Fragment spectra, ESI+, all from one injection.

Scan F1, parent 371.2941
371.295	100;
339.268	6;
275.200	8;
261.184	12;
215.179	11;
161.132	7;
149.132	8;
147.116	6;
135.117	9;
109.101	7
Ion formula C25H39O2+; adduct and structure open. Class: Steroids and steroid derivatives. tR 589 s.
Peaks:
109.101: C8H13+
135.117: C10H15+
147.116: C11H15+
149.132: C11H17+
161.132: C12H17+
215.179: C16H23+
261.184: C17H25O2+
275.200: C18H27O2+ loss of C7H12
339.268: C24H35O+ loss of CH4O
371.295: precursor

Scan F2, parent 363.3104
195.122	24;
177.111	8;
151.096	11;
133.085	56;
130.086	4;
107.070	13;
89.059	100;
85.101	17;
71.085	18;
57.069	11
Level 2: 3,6,9,12-Tetraoxatetracosan-1-ol | C20H42O5 | [M+H]+ | CCCCCCCCCCCCOCCOCCOCCOCCO The spectrum does not place double bonds or branches. tR 611 s.
Peaks:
57.069: C4H9+
71.085: C5H11+
85.101: C6H13+
107.070: C4H11O3+
151.096: C6H15O4+
195.122: C8H19O5+

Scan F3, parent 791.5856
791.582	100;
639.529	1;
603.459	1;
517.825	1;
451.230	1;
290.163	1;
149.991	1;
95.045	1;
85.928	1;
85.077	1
No annotation. tR 688 s.

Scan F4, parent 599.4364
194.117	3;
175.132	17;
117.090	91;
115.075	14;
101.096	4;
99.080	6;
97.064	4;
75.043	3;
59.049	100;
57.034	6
C30H62O11, seen as [M+H]+. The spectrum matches PPG (10), CC(O)COC(C)COC(C)COC(C)COC(C)COC(C)COC(C)COC(C)COC(C)COC(C)CO (MSI level 2). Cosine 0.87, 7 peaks. tR 499 s.
Peaks:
57.034: C3H5O+
59.049: C3H7O+
99.080: C6H11O+
101.096: C6H13O+
115.075: C6H11O2+
117.090: C6H13O2+
175.132: C9H19O3+

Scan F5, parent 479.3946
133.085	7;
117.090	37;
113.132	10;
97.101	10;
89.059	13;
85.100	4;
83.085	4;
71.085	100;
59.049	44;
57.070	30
Ion formula C26H55O7+; adduct and structure open. tR 634 s.
Peaks:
57.070: C4H9+
59.049: C3H7O+
71.085: C5H11+
83.085: C6H11+
85.100: C6H13+
97.101: C7H13+
113.132: C8H17+
117.090: C6H13O2+

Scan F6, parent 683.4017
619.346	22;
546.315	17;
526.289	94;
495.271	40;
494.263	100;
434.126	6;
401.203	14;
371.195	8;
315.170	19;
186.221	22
No annotation. tR 485 s.

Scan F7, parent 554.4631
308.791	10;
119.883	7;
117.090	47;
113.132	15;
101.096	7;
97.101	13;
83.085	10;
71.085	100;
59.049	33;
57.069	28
C29H64NO8+; most likely C29H60O8 as [M+NH4]+. No structure assigned. Class: Organooxygen compounds. tR 646 s.
Peaks:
57.069: C4H9+
59.049: C3H7O+
71.085: C5H11+
83.085: C6H11+
97.101: C7H13+
101.096: C6H13O+
113.132: C8H17+
117.090: C6H13O2+
Chance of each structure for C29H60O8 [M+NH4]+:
CCCCCCCCOCC(C)OCC(C)OCC(C)OCC(C)OCC(C)OCC(C)OCC(C)O (in silico) (14%)
CCCCC(CC)COCC(C)OCC(C)OCC(C)OCC(C)OCC(C)OCC(C)OCC(C)O (in silico) (6%)
none of these (80%)

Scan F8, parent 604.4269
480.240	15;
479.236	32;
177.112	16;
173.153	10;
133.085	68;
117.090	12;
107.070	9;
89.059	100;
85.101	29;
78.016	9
C28H62NO12+; most likely C28H58O12 as [M+NH4]+. No structure assigned. tR 452 s.
Peaks:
85.101: C6H13+
89.059: C4H9O2+
107.070: C4H11O3+
117.090: C6H13O2+
133.085: C6H13O3+
173.153: C10H21O2+
177.112: C8H17O4+
Chance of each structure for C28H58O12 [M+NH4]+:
CCCCCCOCCOCCOCCOCCOCCOCCOCCOCCOCCOCCOCCO (49%)
CCC(C)CCOCCOCCOCCOCCOCCOCCOCCOCCOCCOCCOCCO (in silico) (4%)
none of these (47%)

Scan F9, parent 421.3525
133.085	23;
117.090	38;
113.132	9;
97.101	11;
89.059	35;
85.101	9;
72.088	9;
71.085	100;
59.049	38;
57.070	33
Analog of Laureth-5 (CCCCCCCCCCCCOCCOCCOCCOCCOCCO); mass difference +14.0157, +CH2. (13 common, 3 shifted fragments) So [M+H]+ of C23H48O6. Treat the relationship as a lead only. tR 622 s.
Peaks:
57.070: C4H9+
59.049: C3H7O+
71.085: C5H11+
85.101: C6H13+
97.101: C7H13+
113.132: C8H17+
117.090: C6H13O2+

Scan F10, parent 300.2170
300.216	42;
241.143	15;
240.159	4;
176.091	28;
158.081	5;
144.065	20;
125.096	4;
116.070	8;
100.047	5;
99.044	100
Ion formula C16H30NO4+; adduct and structure open. tR 438 s.
Peaks:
99.044: C5H7O2+
116.070: C5H10NO2+
125.096: C8H13O+
144.065: C6H10NO3+
158.081: C7H12NO3+
176.091: C7H14NO4+
241.143: C13H21O4+ loss of C3H9N
300.216: precursor
Chance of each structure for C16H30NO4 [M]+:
[4-carboxy-3-[(E)-oct-2-enoyl]oxybutyl]-trimethylazanium, CCCCCC=CC(=O)OC(CC[N+](C)(C)C)CC(=O)O (23%)
none of these (77%)

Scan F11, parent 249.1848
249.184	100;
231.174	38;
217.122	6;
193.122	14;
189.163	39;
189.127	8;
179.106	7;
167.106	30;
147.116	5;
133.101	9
C16H25O2+; most likely C16H24O2 as [M+H]+. No structure assigned. tR 490 s.
Peaks:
133.101: C10H13+
147.116: C11H15+
167.106: C10H15O2+ loss of C6H10
179.106: C11H15O2+ loss of C5H10
189.127: C13H17O+ loss of C3H8O
189.163: C14H21+ loss of C2H4O2
193.122: C12H17O2+ loss of C4H8
231.174: C16H23O+ loss of H2O
249.184: precursor

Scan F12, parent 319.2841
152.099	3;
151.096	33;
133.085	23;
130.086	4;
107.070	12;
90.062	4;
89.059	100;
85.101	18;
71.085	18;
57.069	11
Level 2: Triethylene Glycol Monododecyl Ether | C18H38O4 | [M+H]+ | CCCCCCCCCCCCOCCOCCOCCO Chain isomers are possible. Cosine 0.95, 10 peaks. tR 610 s.
Peaks:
57.069: C4H9+
71.085: C5H11+
85.101: C6H13+
107.070: C4H11O3+
151.096: C6H15O4+

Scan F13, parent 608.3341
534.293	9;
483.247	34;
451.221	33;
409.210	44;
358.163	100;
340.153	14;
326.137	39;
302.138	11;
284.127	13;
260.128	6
No confident match or formula. tR 476 s.

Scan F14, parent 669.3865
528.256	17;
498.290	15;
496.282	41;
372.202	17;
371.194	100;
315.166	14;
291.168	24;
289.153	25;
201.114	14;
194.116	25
No annotation. tR 484 s.

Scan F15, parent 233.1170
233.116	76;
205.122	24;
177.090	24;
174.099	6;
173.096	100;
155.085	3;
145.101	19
Ion formula C14H17O3+; adduct and structure open. tR 514 s.
Peaks:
145.101: C11H13+ loss of C3H4O3
173.096: C12H13O+ loss of C2H4O2
177.090: C11H13O2+ loss of C3H4O
205.122: C13H17O2+ loss of CO
233.116: precursor

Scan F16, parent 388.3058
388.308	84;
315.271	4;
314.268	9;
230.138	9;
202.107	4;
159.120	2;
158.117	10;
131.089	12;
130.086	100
Unknown. tR 524 s.

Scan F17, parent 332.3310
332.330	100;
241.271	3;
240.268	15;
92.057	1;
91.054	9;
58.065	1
[M]+ of C23H42N: Benzyl-dimethyl-tetradecylammonium, CCCCCCCCCCCCCC[N+](C)(C)Cc1ccccc1, or an isomer much like it. tR 560 s.
Peaks:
58.065: C3H8N+
91.054: C7H7+
240.268: C16H34N+ loss of C7H8
332.330: precursor
Chance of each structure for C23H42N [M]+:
Benzyl-dimethyl-tetradecylammonium, CCCCCCCCCCCCCC[N+](C)(C)Cc1ccccc1 (96%)
none of these (4%)

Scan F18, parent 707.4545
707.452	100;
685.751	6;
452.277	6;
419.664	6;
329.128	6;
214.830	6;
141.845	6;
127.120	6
Not annotated. tR 563 s.

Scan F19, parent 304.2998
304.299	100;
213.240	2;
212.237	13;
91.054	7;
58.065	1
[M]+ of C21H38N: Benzododecinium, CCCCCCCCCCCC[N+](C)(C)Cc1ccccc1, or an isomer much like it. Class: Benzene and substituted derivatives. tR 543 s.
Peaks:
58.065: C3H8N+
91.054: C7H7+
212.237: C14H30N+ loss of C7H8
304.299: precursor
Chance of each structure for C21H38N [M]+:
Benzododecinium, CCCCCCCCCCCC[N+](C)(C)Cc1ccccc1 (97%)
none of these (3%)

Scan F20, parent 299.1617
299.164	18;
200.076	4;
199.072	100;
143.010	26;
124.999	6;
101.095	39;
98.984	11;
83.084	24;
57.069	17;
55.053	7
Neutral formula C12H27O6P ([M+H]+); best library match Bis(2-butoxyethyl) hydrogen phosphate, SMILES P(=O)(O)(OCCOCCCC)OCCOCCCC. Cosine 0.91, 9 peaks. tR 574 s.
Peaks:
55.053: C4H7+
57.069: C4H9+ (*CCCC)
98.984: H4O4P+
101.095: C6H13O+ (*CCOCCCC)
143.010: C2H8O5P+
199.072: C6H16O5P+ (*OP(=O)(O)OCCOCCCC)
299.164: precursor

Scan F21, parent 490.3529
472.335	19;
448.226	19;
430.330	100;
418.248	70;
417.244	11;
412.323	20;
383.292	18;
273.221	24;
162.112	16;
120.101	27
Ion formula C29H48NO5+; adduct and structure open. tR 460 s.
Peaks:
120.101: C5H14NO2+
162.112: C7H16NO3+
273.221: C19H29O+
383.292: C26H39O2+
430.330: C27H44NO3+ loss of C2H4O2

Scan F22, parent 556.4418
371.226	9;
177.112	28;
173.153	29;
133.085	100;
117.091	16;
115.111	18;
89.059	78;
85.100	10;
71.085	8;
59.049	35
C28H62NO9+; most likely C28H58O9 as [M+NH4]+. No structure assigned. tR 586 s.
Peaks:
59.049: C3H7O+
71.085: C5H11+
85.100: C6H13+
89.059: C4H9O2+
115.111: C7H15O+
117.091: C6H13O2+
133.085: C6H13O3+
173.153: C10H21O2+
177.112: C8H17O4+
371.226: C16H35O9+
Chance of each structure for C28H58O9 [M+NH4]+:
Octaethylene glycol monododecyl ether, CCCCCCCCCCCCOCCOCCOCCOCCOCCOCCOCCOCCO (30%)
CCCCCCOCCOCCOCCOCCOCCOCCOCCOCCOCCCCCC (5%)
CCCCOCC(C)OCC(C)OCC(C)OCC(C)OCC(C)OCC(C)OCC(C)OCC(C)O (3%)
none of these (62%)

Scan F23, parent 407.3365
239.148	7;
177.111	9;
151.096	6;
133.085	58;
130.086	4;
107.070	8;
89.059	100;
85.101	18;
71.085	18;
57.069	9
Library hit: Laureth-5; C22H46O6; [M+H]+; C(COCCCCCCCCCCCC)OCCOCCOCCOCCO. Chain, branch and double-bond positions are not determined. tR 610 s.
Peaks:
57.069: C4H9+
71.085: C5H11+
85.101: C6H13+
151.096: C6H15O4+
239.148: C10H23O6+

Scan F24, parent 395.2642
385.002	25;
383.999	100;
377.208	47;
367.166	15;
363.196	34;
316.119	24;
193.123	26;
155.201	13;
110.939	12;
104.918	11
No confident match or formula. tR 423 s.

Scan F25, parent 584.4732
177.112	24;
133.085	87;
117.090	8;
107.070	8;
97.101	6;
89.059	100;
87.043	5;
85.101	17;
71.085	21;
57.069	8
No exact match. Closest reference: Polidocanol, CCCCCCCCCCCCOCCOCCOCCOCCOCCOCCOCCOCCOCCO ([M+NH4]+ 600.4681), shifted by -15.9949 (-O). (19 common, 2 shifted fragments) Likely C30H62O9, observed as [M+NH4]+. Suggests one oxygen fewer (a deoxy form). The formula is firmer than the structure. tR 640 s.
Peaks:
57.069: C4H9+
71.085: C5H11+
85.101: C6H13+
87.043: C4H7O2+
89.059: C4H9O2+
97.101: C7H13+
107.070: C4H11O3+
117.090: C6H13O2+
133.085: C6H13O3+
177.112: C8H17O4+

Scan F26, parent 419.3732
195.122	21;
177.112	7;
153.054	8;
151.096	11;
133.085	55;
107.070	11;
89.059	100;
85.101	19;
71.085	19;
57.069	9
C24H51O5+; most likely C24H50O5 as [M+H]+. No structure assigned. Class: Organooxygen compounds. tR 671 s.
Peaks:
57.069: C4H9+
71.085: C5H11+
85.101: C6H13+
107.070: C4H11O3+
151.096: C6H15O4+
195.122: C8H19O5+
Chance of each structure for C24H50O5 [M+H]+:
2-[2-[2-(2-hexadecoxyethoxy)ethoxy]ethoxy]ethanol, CCCCCCCCCCCCCCCCOCCOCCOCCOCCO (49%)
none of these (51%)

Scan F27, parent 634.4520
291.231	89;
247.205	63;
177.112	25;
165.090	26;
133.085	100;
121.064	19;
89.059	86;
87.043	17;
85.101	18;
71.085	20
C33H60O10, seen as [M+NH4]+. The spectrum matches Nonoxynol-9, CCCCCCCCCc1ccc(OCCOCCOCCOCCOCCOCCOCCOCCOCCO)cc1 (MSI level 2). tR 592 s.
Peaks:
71.085: C5H11+ (*CCCCC)
85.101: C6H13+ (*CCCCCC)
87.043: C4H7O2+
89.059: C4H9O2+ (*CCOCCO)
121.064: C8H9O+
133.085: C6H13O3+ (*CCOCCOCCO)
165.090: C10H13O2+
177.112: C8H17O4+ (*CCOCCOCCOCCO)
247.205: C17H27O+ (*CCOc1ccc(CCCCCCCCC)cc1)
291.231: C19H31O2+ (*CCOCCOc1ccc(CCCCCCCCC)cc1)

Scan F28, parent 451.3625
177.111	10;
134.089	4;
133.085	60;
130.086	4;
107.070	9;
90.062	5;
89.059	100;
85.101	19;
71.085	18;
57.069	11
Ion formula C24H51O7+; adduct and structure open. tR 609 s.
Peaks:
57.069: C4H9+
71.085: C5H11+
85.101: C6H13+
107.070: C4H11O3+

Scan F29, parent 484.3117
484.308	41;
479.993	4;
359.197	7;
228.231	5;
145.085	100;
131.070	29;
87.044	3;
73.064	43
C22H46NO10+; most likely C22H42O10 as [M+NH4]+. No structure assigned. tR 505 s.
Peaks:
73.064: C4H9O+
131.070: C6H11O3+
145.085: C7H13O3+
228.231: C14H30NO+
484.308: precursor

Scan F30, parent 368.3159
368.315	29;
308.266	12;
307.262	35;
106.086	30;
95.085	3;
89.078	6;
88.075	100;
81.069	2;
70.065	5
Lipid FA 18:2 amide of diethanolamine (C22H41NO3, [M+H]+); chains and positions are not fixed. tR 548 s.
Peaks:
70.065: C4H8N+
88.075: C4H10NO+
106.086: C4H12NO2+
307.262: C20H35O2+ loss of C2H7NO
368.315: precursor

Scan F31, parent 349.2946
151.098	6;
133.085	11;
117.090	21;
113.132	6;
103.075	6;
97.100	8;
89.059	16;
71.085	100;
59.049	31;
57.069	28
C19H41O5+; most likely C19H40O5 as [M+H]+. No structure assigned. tR 587 s.
Peaks:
57.069: C4H9+
59.049: C3H7O+
71.085: C5H11+
97.100: C7H13+
103.075: C5H11O2+
113.132: C8H17+
117.090: C6H13O2+

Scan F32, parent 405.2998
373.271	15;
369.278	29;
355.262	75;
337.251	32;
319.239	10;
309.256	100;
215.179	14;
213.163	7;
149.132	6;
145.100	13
C25H40O4, [M+H]+: methyl (3alpha)-3-hydroxy-12-oxocholan-24-oate or an isomer (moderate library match). COC(=O)CCC(C)C1CCC2C3CCC4CC(O)CCC4(C)C3CC(=O)C12C. tR 570 s.
Peaks:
145.100: C11H13+
149.132: C11H17+
213.163: C16H21+
215.179: C16H23+
309.256: C23H33+ loss of C2H8O4
337.251: C24H33O+ loss of CH8O3
355.262: C24H35O2+ loss of CH6O2
369.278: C25H37O2+ loss of 2 H2O
373.271: C24H37O3+ loss of CH4O

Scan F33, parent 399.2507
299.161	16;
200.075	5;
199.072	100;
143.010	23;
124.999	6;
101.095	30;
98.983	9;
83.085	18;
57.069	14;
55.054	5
Level 2: Tri(butoxyethyl)phosphate | C18H39O7P | [M+H]+ | CCCCOCCOP(=O)(OCCOCCCC)OCCOCCCC. tR 575 s.
Peaks:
57.069: C4H9+
83.085: C6H11+
98.983: H4O4P+
101.095: C6H13O+
124.999: C2H6O4P+
143.010: C2H8O5P+
199.072: C6H16O5P+
299.161: C12H28O6P+

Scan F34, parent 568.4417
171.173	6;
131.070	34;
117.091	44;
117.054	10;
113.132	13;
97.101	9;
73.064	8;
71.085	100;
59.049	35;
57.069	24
C29H62NO9+; most likely C29H58O9 as [M+NH4]+. No structure assigned. Class: Organooxygen compounds. tR 650 s.
Peaks:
57.069: C4H9+
59.049: C3H7O+
71.085: C5H11+
73.064: C4H9O+
97.101: C7H13+
113.132: C8H17+
117.054: C5H9O3+
117.091: C6H13O2+
131.070: C6H11O3+
171.173: C11H23O+

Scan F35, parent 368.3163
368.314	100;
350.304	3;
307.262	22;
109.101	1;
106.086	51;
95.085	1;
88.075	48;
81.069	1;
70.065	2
Lipid FA 18:2 amide of diethanolamine (C22H41NO3, [M+H]+); chains and positions are not fixed. tR 591 s.
Peaks:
70.065: C4H8N+
88.075: C4H10NO+
106.086: C4H12NO2+
307.262: C20H35O2+ loss of C2H7NO
350.304: C22H40NO2+ loss of H2O
368.314: precursor

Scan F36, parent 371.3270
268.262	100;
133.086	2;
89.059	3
Ion formula C21H43N2O3+; adduct and structure open. tR 519 s.
Peaks:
268.262: C17H34NO+

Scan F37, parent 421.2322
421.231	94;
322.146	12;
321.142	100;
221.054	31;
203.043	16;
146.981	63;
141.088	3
C18H39NaO7P+; most likely C18H39O7P as [M+Na]+. No structure assigned. tR 574 s.
Peaks:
146.981: C2H5NaO4P+
203.043: C6H13NaO4P+
221.054: C6H15NaO5P+
321.142: C12H27NaO6P+
421.231: precursor
Chance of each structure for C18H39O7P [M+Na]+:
Tri(butoxyethyl)phosphate, CCCCOCCOP(=O)(OCCOCCCC)OCCOCCCC (17%)
none of these (83%)

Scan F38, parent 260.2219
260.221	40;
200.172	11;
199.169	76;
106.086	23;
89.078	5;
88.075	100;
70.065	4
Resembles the [M+H]+ spectrum of Lauryl diethanolamide (CCCCCCCCCCCC(=O)N(CCO)CCO, m/z 288.2533); the precursor differs by -C2H4. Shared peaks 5, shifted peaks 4. Formula C14H29NO3, [M+H]+. Probably C2H4 fewer (chain two carbons shorter); the site is not known. The link is tentative. tR 477 s.
Peaks:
70.065: C4H8N+
88.075: C4H10NO+
106.086: C4H12NO2+
199.169: C12H23O2+ loss of C2H7NO
260.221: precursor

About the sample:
Source given for the study: environmental samples
Instrument: LTQ Orbitrap Elite
Study design: Coastal water and aerosol samples were collected near a sewage-polluted river mouth and at a reference site to test whether coastal water pollution transfers to air in sea spray aerosol. Non-targeted LC-MS/MS was used to find chemical links between polluted water and aerosol.
Material: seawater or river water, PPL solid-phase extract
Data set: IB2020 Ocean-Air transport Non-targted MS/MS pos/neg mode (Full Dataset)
